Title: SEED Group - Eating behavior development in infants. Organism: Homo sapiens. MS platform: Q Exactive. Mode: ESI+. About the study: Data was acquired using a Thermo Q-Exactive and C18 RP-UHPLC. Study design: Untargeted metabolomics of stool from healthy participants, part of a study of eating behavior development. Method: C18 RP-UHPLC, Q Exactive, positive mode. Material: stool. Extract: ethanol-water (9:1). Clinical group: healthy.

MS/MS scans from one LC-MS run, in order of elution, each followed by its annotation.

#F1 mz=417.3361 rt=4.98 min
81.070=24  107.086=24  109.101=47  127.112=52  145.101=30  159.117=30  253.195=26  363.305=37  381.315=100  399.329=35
Composition C27H45O3+; not identified further. Class: Steroids and steroid derivatives. (p = 1.00).
Annotated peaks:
m/z 81.070 C6H9+
m/z 107.086 C8H11+
m/z 109.101 C8H13+
m/z 127.112 C8H15O+
m/z 145.101 C11H13+
m/z 159.117 C12H15+
m/z 363.305 C27H39+ (loss of 3 H2O)
m/z 381.315 C27H41O+ (loss of 2 H2O)

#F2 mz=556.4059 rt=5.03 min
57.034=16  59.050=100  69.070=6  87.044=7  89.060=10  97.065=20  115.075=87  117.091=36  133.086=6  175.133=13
Ion C27H58NO10+, likely [M+NH4]+ of C27H54O10; structure open. Class: Organooxygen compounds. (p = 0.92).
Structure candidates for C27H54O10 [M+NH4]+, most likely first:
CC(O)COC(C)COC(C)COC(C)COC(C)COC(C)COC(C)COC(C)COCC1CO1 (in silico) 0.11
CC(CO)OCC(C)OCC(C)OCC(C)OCC(C)OCC(C)OCC(C)OCC(C)OCC1CO1 (in silico) 0.03
not listed 0.86
Annotated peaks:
m/z 57.034 C3H5O+
m/z 59.050 C3H7O+
m/z 69.070 C5H9+
m/z 87.044 C4H7O2+
m/z 89.060 C4H9O2+
m/z 97.065 C6H9O+
m/z 115.075 C6H11O2+
m/z 117.091 C6H13O2+
m/z 175.133 C9H19O3+

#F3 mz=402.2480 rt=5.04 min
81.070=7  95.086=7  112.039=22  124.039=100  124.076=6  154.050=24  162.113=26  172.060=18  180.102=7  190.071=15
Composition C20H36NO7+; not identified further. This ion alone may not settle the call. (p = 0.93).
Annotated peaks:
m/z 81.070 C6H9+
m/z 95.086 C7H11+
m/z 112.039 C5H6NO2+
m/z 124.039 C6H6NO2+
m/z 124.076 C7H10NO+
m/z 154.050 C7H8NO3+
m/z 162.113 C7H16NO3+
m/z 172.060 C7H10NO4+
m/z 180.102 C10H14NO2+
m/z 190.071 C7H12NO5+

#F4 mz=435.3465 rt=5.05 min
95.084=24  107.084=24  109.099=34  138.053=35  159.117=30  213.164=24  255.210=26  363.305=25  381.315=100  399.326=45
Composition C27H47O4+; not identified further. This ion alone may not settle the call. (p = 0.96).
Annotated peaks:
m/z 159.117 C12H15+
m/z 213.164 C16H21+
m/z 363.305 C27H39+ (loss of H8O4)
m/z 381.315 C27H41O+ (loss of 3 H2O)
m/z 399.326 C27H43O2+ (loss of 2 H2O)

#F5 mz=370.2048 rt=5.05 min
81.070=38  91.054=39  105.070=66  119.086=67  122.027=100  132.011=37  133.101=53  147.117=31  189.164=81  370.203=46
Ion C19H32NO4S+, likely [M+H]+ of C19H31NO4S; structure open. (p = 0.91).
Structure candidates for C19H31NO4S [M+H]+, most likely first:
CCCCCCCC=CC=CC=CC(CC(=O)O)SCC(N)C(=O)O (in silico) 0.14
not listed 0.86
Annotated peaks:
m/z 81.070 C6H9+
m/z 91.054 C7H7+
m/z 105.070 C8H9+
m/z 119.086 C9H11+
m/z 122.027 C3H8NO2S+
m/z 132.011 C4H6NO2S+
m/z 147.117 C11H15+
m/z 189.164 C14H21+
m/z 370.203 C19H32NO4S+ (precursor)

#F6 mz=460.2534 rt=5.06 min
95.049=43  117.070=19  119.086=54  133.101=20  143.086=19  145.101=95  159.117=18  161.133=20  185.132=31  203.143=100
Ion C22H38NO9+, likely [M+NH4]+ of C22H34O9; structure open. (p = 0.96).
Annotated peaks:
m/z 95.049 C6H7O+
m/z 117.070 C9H9+
m/z 119.086 C9H11+
m/z 143.086 C11H11+
m/z 145.101 C11H13+
m/z 159.117 C12H15+
m/z 161.133 C12H17+
m/z 185.132 C14H17+
m/z 203.143 C14H19O+

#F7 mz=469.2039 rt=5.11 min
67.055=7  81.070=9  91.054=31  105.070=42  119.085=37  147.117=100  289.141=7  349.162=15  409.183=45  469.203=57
Ion C21H34NaO10+, likely [M+Na]+ of C21H34O10; structure open. Class: Carboxylic acids and derivatives. (p = 0.93).
Annotated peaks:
m/z 67.055 C5H7+
m/z 81.070 C6H9+
m/z 91.054 C7H7+
m/z 105.070 C8H9+
m/z 119.085 C9H11+
m/z 147.117 C11H15+
m/z 289.141 C15H22NaO4+
m/z 349.162 C17H26NaO6+
m/z 409.183 C19H30NaO8+ (loss of C2H4O2)
m/z 469.203 C21H34NaO10+ (precursor)

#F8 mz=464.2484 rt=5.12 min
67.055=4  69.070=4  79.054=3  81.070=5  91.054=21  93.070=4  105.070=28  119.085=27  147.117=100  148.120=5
Ion C21H38NO10+, likely [M+NH4]+ of C21H34O10; structure open. Class: Carboxylic acids and derivatives. (p = 0.95).
Annotated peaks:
m/z 67.055 C5H7+
m/z 81.070 C6H9+
m/z 91.054 C7H7+
m/z 105.070 C8H9+
m/z 119.085 C9H11+
m/z 147.117 C11H15+

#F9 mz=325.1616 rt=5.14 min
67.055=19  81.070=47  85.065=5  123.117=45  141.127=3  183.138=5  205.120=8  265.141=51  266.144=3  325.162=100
Ion C15H26NaO6+, likely [M+Na]+ of C15H26O6; structure open. Class: Carboxylic acids and derivatives. (p = 1.00).
Structure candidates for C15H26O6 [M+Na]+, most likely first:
(3,6-diacetyloxy-2,4-dimethylheptyl) acetate, CC(=O)OCC(C)C(OC(C)=O)C(C)CC(C)OC(C)=O 0.05
[(3R,4S,6R)-4,6-diacetyloxy-7-methyloctan-3-yl] acetate, CCC(OC(C)=O)C(CC(OC(C)=O)C(C)C)OC(C)=O 0.04
CCCCCC(OC(C)=O)C(CCOC(C)=O)OC(C)=O (in silico) 0.03
not listed 0.88
Annotated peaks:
m/z 67.055 C5H7+
m/z 81.070 C6H9+
m/z 85.065 C5H9O+
m/z 123.117 C9H15+
m/z 141.127 C9H17O+
m/z 183.138 C11H19O2+
m/z 205.120 C11H18NaO2+
m/z 265.141 C13H22NaO4+ (loss of C2H4O2)
m/z 325.162 C15H26NaO6+ (precursor)

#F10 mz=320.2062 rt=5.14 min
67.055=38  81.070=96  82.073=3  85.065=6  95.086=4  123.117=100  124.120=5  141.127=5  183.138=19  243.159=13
Composition C15H30NO6+; not identified further. (p = 1.00).
Annotated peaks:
m/z 67.055 C5H7+
m/z 81.070 C6H9+
m/z 85.065 C5H9O+
m/z 123.117 C9H15+
m/z 141.127 C9H17O+
m/z 183.138 C11H19O2+
m/z 243.159 C13H23O4+ (loss of C2H7NO2)

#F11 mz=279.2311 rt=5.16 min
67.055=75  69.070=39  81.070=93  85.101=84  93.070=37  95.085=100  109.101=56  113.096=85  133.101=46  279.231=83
Composition C18H31O2+; not identified further. Class: Fatty Acyls. (p = 1.00).
Annotated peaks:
m/z 67.055 C5H7+
m/z 69.070 C5H9+
m/z 81.070 C6H9+
m/z 85.101 C6H13+
m/z 93.070 C7H9+
m/z 95.085 C7H11+
m/z 109.101 C8H13+
m/z 113.096 C7H13O+
m/z 279.231 C18H31O2+ (precursor)

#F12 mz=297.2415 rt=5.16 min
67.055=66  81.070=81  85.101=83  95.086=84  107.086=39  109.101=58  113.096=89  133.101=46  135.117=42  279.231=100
Composition C18H33O3+; not identified further. (p = 1.00).
Annotated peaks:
m/z 67.055 C5H7+
m/z 81.070 C6H9+
m/z 85.101 C6H13+
m/z 95.086 C7H11+
m/z 107.086 C8H11+
m/z 109.101 C8H13+
m/z 113.096 C7H13O+
m/z 135.117 C10H15+
m/z 279.231 C18H31O2+ (loss of H2O)

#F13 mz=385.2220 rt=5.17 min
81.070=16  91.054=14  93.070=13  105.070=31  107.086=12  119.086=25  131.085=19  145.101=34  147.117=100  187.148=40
Ion C20H33O7+, likely [M+H]+ of C20H32O7; structure open. (p = 0.93).
Annotated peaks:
m/z 81.070 C6H9+
m/z 91.054 C7H7+
m/z 93.070 C7H9+
m/z 105.070 C8H9+
m/z 107.086 C8H11+
m/z 119.086 C9H11+
m/z 131.085 C10H11+
m/z 145.101 C11H13+
m/z 147.117 C11H15+
m/z 187.148 C14H19+

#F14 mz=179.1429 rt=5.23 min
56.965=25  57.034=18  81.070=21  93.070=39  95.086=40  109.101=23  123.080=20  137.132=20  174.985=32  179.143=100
Composition C12H19O+; not identified further. (p = 1.00).
Annotated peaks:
m/z 57.034 C3H5O+
m/z 81.070 C6H9+ (loss of C6H10O)
m/z 93.070 C7H9+ (loss of C5H10O)
m/z 95.086 C7H11+ (loss of C5H8O)
m/z 109.101 C8H13+ (loss of C4H6O)
m/z 123.080 C8H11O+ (loss of C4H8)
m/z 137.132 C10H17+ (loss of C2H2O)
m/z 179.143 C12H19O+ (precursor)

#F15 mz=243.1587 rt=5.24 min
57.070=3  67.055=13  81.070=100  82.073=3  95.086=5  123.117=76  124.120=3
Ion C13H23O4+, likely [M+H]+ of C13H22O4; structure open. (p = 0.94).
Annotated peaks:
m/z 67.055 C5H7+
m/z 81.070 C6H9+
m/z 95.086 C7H11+
m/z 123.117 C9H15+

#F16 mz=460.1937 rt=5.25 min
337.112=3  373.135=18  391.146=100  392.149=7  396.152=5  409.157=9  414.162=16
Unknown.

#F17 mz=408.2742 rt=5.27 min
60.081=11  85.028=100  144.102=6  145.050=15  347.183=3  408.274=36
[M+H]+ of CAR 16:4;O, C23H37NO5 (rule-based lipid annotation).
Annotated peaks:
m/z 60.081 C3H10N+
m/z 85.028 C4H5O2+
m/z 144.102 C7H14NO2+
m/z 145.050 C6H9O4+
m/z 408.274 C23H38NO5+ (precursor)

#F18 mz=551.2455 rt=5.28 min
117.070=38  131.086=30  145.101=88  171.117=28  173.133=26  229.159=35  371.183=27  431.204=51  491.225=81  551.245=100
Ion C26H40NaO11+, likely [M+Na]+ of C26H40O11; structure open. (p = 0.99).
Annotated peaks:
m/z 117.070 C9H9+
m/z 131.086 C10H11+
m/z 145.101 C11H13+
m/z 171.117 C13H15+
m/z 173.133 C13H17+
m/z 229.159 C16H21O+
m/z 371.183 C20H28NaO5+
m/z 431.204 C22H32NaO7+
m/z 491.225 C24H36NaO9+ (loss of C2H4O2)
m/z 551.245 C26H40NaO11+ (precursor)

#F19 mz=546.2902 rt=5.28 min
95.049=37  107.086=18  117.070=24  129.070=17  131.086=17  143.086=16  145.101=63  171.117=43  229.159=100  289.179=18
Ion C26H44NO11+, likely [M+NH4]+ of C26H40O11; structure open. (p = 0.99).
Annotated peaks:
m/z 95.049 C6H7O+
m/z 107.086 C8H11+
m/z 117.070 C9H9+
m/z 129.070 C10H9+
m/z 131.086 C10H11+
m/z 143.086 C11H11+
m/z 145.101 C11H13+
m/z 171.117 C13H15+
m/z 229.159 C16H21O+
m/z 289.179 C18H25O3+

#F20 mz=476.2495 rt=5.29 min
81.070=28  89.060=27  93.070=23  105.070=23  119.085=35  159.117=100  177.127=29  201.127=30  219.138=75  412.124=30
Ion C22H38NO10+, likely [M+NH4]+ of C22H34O10; structure open. (p = 0.97).
Annotated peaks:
m/z 81.070 C6H9+
m/z 89.060 C4H9O2+
m/z 93.070 C7H9+
m/z 105.070 C8H9+
m/z 119.085 C9H11+
m/z 159.117 C12H15+
m/z 177.127 C12H17O+
m/z 201.127 C14H17O+
m/z 219.138 C14H19O2+
